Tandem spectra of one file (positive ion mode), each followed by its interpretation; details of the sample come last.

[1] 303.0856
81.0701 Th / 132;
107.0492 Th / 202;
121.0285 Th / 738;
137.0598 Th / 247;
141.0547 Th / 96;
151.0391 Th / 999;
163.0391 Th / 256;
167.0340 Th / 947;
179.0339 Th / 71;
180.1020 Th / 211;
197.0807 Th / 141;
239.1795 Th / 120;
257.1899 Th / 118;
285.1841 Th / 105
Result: Ion C16H15O6+, likely [M+H]+ of C16H14O6; structure open. Estimated probability 0.96. Eluted at 211 s.
Assigned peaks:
m/z 81.0701 C6H9+
m/z 107.0492 C7H7O+ loss of C9H8O5
m/z 121.0285 C7H5O2+ loss of C9H10O4
m/z 137.0598 C8H9O2+ loss of C8H6O4
m/z 141.0547 C7H9O3+ loss of C9H6O3
m/z 151.0391 C8H7O3+ loss of C8H8O3
m/z 163.0391 C9H7O3+ loss of C7H8O3
m/z 167.0340 C8H7O4+ loss of C8H8O2
m/z 179.0339 C9H7O4+ loss of C7H8O2

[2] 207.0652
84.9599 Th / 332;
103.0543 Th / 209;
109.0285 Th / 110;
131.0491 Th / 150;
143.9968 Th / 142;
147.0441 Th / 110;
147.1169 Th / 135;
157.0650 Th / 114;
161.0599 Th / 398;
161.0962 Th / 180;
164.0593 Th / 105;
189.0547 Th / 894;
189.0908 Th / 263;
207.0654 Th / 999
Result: Composition C11H11O4+; not identified further. Estimated probability 1.00. Eluted at 212 s.
Assigned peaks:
m/z 103.0543 C8H7+ loss of C3H4O4
m/z 109.0285 C6H5O2+ loss of C5H6O2
m/z 131.0491 C9H7O+ loss of C2H4O3
m/z 147.0441 C9H7O2+ loss of C2H4O2
m/z 161.0599 C10H9O2+ loss of CH2O2
m/z 189.0547 C11H9O3+ loss of H2O
m/z 207.0654 C11H11O4+ (precursor)

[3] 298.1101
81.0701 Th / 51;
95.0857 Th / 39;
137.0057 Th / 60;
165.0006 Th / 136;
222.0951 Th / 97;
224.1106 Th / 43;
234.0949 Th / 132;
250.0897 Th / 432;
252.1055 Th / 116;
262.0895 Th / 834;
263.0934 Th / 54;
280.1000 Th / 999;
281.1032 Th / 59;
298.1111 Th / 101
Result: Ion C14H20NO4S+, likely [M+H]+ of C14H19NO4S; structure open. Estimated probability 0.94. Eluted at 213 s.
Assigned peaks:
m/z 81.0701 C6H9+
m/z 137.0057 C7H5OS+ loss of C7H15NO3
m/z 165.0006 C8H5O2S+ loss of C6H15NO2
m/z 222.0951 C12H16NOS+ loss of C2H4O3
m/z 224.1106 C12H18NOS+ loss of C2H2O3
m/z 234.0949 C13H16NOS+ loss of CH2O2 + H2O
m/z 250.0897 C13H16NO2S+ loss of CH4O2
m/z 252.1055 C13H18NO2S+ loss of CH2O2
m/z 262.0895 C14H16NO2S+ loss of 2 H2O
m/z 280.1000 C14H18NO3S+ loss of H2O
m/z 298.1111 C14H20NO4S+ (precursor)

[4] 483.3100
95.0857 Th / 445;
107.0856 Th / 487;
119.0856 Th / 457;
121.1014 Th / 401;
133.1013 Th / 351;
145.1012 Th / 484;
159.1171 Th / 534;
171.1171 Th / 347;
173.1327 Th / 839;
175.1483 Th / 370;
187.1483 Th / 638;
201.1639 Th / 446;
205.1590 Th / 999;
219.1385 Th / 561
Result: Composition C30H43O5+; not identified further. Estimated probability 0.99. Eluted at 215 s.
Assigned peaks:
m/z 95.0857 C7H11+
m/z 107.0856 C8H11+
m/z 119.0856 C9H11+
m/z 133.1013 C10H13+
m/z 145.1012 C11H13+
m/z 159.1171 C12H15+
m/z 171.1171 C13H15+
m/z 173.1327 C13H17+
m/z 175.1483 C13H19+
m/z 187.1483 C14H19+
m/z 201.1639 C15H21+
m/z 205.1590 C14H21O+
m/z 219.1385 C14H19O2+

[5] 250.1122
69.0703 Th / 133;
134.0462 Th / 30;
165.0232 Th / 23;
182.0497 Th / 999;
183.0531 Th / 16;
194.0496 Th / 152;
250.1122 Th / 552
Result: Composition C11H16N5S+; not identified further. Estimated probability 1.00. Eluted at 216 s.
Assigned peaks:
m/z 69.0703 C5H9+ loss of C6H7N5S
m/z 182.0497 C6H8N5S+ loss of C5H8
m/z 194.0496 C7H8N5S+ loss of C4H8
m/z 250.1122 C11H16N5S+ (precursor)

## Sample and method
Source: Homo sapiens
MS platform: Q Exactive
Study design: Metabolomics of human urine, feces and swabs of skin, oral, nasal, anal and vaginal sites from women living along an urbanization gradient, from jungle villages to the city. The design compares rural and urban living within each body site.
Clinical group: healthy
Material: feces
Extract: ethanol-water (9:1)
Method: C18 positive ESI, Q Exactive
Study: Amerindians UrbanizationGradient
Tags: feces, urine, skin, urban
Repository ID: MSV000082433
